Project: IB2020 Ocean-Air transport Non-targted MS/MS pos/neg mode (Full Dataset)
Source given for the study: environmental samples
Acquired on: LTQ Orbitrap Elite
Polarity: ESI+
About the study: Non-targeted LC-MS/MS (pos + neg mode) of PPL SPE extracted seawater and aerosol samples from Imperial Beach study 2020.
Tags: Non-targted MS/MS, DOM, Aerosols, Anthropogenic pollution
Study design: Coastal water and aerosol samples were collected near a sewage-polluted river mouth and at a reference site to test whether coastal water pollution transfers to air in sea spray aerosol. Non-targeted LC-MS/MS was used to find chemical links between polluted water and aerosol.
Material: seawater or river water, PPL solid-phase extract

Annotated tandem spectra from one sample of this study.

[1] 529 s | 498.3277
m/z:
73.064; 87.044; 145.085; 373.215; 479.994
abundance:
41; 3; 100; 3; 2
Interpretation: Ion C23H48NO10+, likely [M+NH4]+ of C23H44O10; structure open. Class: Carboxylic acids and derivatives. Confidence 0.91.
Peak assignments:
  m/z 145.085 C7H13O3+
  m/z 73.064 C4H9O+

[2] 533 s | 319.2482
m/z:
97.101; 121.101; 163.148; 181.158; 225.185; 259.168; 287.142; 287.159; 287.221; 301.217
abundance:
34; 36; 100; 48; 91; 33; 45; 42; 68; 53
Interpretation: Ion C17H35O5+, likely [M+H]+ of C17H34O5; structure open. Confidence 0.94.
Peak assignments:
  m/z 287.221 C16H31O4+ (loss of CH4O)
  m/z 225.185 C14H25O2+ (loss of C3H10O3)
  m/z 163.148 C12H19+
  m/z 121.101 C9H13+
  m/z 97.101 C7H13+

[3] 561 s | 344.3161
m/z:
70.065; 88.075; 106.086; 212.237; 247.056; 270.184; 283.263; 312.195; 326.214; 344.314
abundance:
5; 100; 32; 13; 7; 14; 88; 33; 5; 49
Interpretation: Ion C20H42NO3+, likely [M+H]+ of C20H41NO3; structure open. Class: Fatty Acyls. Confidence 0.93.
Ranked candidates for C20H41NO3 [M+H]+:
  N,N-bis(2-hydroxyethyl)hexadecanamide, CCCCCCCCCCCCCCCC(=O)N(CCO)CCO (0.45)
  2-(2-hydroxyethylamino)ethyl hexadecanoate, CCCCCCCCCCCCCCCC(=O)OCCNCCO (in silico) (0.05)
  other (0.50)
Peak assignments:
  m/z 344.314 C20H42NO3+ (precursor)
  m/z 283.263 C18H35O2+ (loss of C2H7NO)
  m/z 212.237 C14H30N+
  m/z 106.086 C4H12NO2+
  m/z 88.075 C4H10NO+
  m/z 70.065 C4H8N+

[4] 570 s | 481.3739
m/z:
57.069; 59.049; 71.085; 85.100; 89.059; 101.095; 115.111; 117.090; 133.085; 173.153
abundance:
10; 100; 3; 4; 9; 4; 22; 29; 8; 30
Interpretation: Ion formula C25H53O8+; adduct and structure open. Class: Organooxygen compounds. Confidence 0.99.
Peak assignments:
  m/z 173.153 C10H21O2+
  m/z 133.085 C6H13O3+
  m/z 117.090 C6H13O2+
  m/z 115.111 C7H15O+
  m/z 89.059 C4H9O2+
  m/z 85.100 C6H13+
  m/z 59.049 C3H7O+
  m/z 57.069 C4H9+

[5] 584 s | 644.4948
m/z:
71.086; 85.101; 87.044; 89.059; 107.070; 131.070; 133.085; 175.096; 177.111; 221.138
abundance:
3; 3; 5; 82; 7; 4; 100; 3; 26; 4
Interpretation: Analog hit: Polidocanol | CCCCCCCCCCCCOCCOCCOCCOCCOCCOCCOCCOCCOCCO | [M+NH4]+ | delta +44.0262 | +C2H4O. Formula C32H66O11, [M+NH4]+. Treat the relationship as a lead only.
Peak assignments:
  m/z 221.138 C10H21O5+
  m/z 177.111 C8H17O4+
  m/z 175.096 C8H15O4+
  m/z 133.085 C6H13O3+
  m/z 131.070 C6H11O3+
  m/z 107.070 C4H11O3+
  m/z 89.059 C4H9O2+
  m/z 87.044 C4H7O2+
  m/z 85.101 C6H13+
  m/z 71.086 C5H11+

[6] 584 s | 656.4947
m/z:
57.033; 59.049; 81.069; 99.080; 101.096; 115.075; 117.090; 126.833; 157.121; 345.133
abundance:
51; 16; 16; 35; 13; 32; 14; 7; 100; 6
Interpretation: Ion C33H70NO11+, likely [M+NH4]+ of C33H66O11; structure open. Confidence 0.92.
Ranked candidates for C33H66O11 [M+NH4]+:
  C=CCOCC(C)OCC(C)OCC(C)OCC(C)OCC(C)OCC(C)OCC(C)OCC(C)OCC(C)OCC(C)O (in silico) (0.10)
  C=CCOC(C)COC(C)COC(C)COC(C)COC(C)COC(C)COC(C)COC(C)COC(C)COC(C)CO (in silico) (0.08)
  CCC(C)(C)C(=O)OCC(C)OCC(C)OCC(C)OCC(C)OCC(C)OCC(C)OCC(C)OCC(C)OCC(C)O (0.03)
  C=CCOCCCOCCCOCCCOCCCOCCCOCCCOCCCOCCCOCCCOCC(C)O (0.03)
  other (0.76)
Peak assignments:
  m/z 157.121 C9H17O2+
  m/z 117.090 C6H13O2+
  m/z 115.075 C6H11O2+
  m/z 101.096 C6H13O+
  m/z 99.080 C6H11O+
  m/z 81.069 C6H9+
  m/z 59.049 C3H7O+
  m/z 57.033 C3H5O+

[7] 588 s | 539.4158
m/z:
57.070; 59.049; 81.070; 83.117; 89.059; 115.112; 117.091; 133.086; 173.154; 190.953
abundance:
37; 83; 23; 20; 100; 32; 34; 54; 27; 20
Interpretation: Ion formula C28H59O9+; adduct and structure open. Class: Organooxygen compounds. Confidence 0.98.
Peak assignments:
  m/z 173.154 C10H21O2+
  m/z 133.086 C6H13O3+
  m/z 117.091 C6H13O2+
  m/z 115.112 C7H15O+
  m/z 89.059 C4H9O2+
  m/z 81.070 C6H9+
  m/z 59.049 C3H7O+
  m/z 57.070 C4H9+

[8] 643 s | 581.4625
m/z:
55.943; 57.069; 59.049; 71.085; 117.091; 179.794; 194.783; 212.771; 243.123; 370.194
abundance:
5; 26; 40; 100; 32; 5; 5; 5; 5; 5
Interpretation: Ion formula C31H65O9+; adduct and structure open. Another ion of the same compound would help confirm this. Confidence 0.90.
Peak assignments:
  m/z 117.091 C6H13O2+
  m/z 71.085 C5H11+
  m/z 59.049 C3H7O+
  m/z 57.069 C4H9+

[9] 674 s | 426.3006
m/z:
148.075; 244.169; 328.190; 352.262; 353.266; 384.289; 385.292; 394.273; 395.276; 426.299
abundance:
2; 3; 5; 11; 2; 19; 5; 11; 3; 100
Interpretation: Ion C27H40NO3+, likely [M+H]+ of C27H39NO3; structure open. Confidence 0.80.
Peak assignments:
  m/z 426.299 C27H40NO3+ (precursor)
  m/z 394.273 C26H36NO2+ (loss of CH4O)
  m/z 384.289 C25H38NO2+ (loss of C2H2O)
  m/z 352.262 C24H34NO+ (loss of C3H6O2)
  m/z 328.190 C20H26NO3+ (loss of C7H14)
  m/z 244.169 C16H22NO+
  m/z 148.075 C9H10NO+

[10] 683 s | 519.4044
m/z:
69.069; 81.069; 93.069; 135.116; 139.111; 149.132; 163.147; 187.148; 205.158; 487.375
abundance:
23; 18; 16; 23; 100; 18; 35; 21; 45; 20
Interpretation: Ion formula C32H55O5+; adduct and structure open. Confidence 0.96.
Peak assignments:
  m/z 487.375 C31H51O4+ (loss of CH4O)
  m/z 205.158 C14H21O+
  m/z 187.148 C14H19+
  m/z 163.147 C12H19+
  m/z 149.132 C11H17+
  m/z 139.111 C9H15O+
  m/z 135.116 C10H15+
  m/z 93.069 C7H9+
  m/z 81.069 C6H9+
  m/z 69.069 C5H9+

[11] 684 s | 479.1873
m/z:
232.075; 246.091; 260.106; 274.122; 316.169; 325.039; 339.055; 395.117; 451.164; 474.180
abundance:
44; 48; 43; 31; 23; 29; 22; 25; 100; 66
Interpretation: No confident match or formula.

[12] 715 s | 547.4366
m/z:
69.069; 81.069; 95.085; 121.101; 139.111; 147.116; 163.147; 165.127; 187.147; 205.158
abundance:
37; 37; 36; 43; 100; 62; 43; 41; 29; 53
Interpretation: Ion C34H59O5+, likely [M+H]+ of C34H58O5; structure open. Confidence 0.77.
Peak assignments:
  m/z 205.158 C14H21O+
  m/z 187.147 C14H19+
  m/z 165.127 C11H17O+
  m/z 163.147 C12H19+
  m/z 147.116 C11H15+
  m/z 139.111 C9H15O+
  m/z 121.101 C9H13+
  m/z 95.085 C7H11+
  m/z 81.069 C6H9+
  m/z 69.069 C5H9+

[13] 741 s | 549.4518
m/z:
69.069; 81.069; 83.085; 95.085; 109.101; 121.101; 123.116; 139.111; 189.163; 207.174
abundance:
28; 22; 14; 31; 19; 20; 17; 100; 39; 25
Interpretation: The ion is best explained as C34H61O5+.
Peak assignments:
  m/z 207.174 C14H23O+
  m/z 189.163 C14H21+
  m/z 139.111 C9H15O+
  m/z 123.116 C9H15+
  m/z 121.101 C9H13+
  m/z 109.101 C8H13+
  m/z 95.085 C7H11+
  m/z 83.085 C6H11+
  m/z 81.069 C6H9+
  m/z 69.069 C5H9+
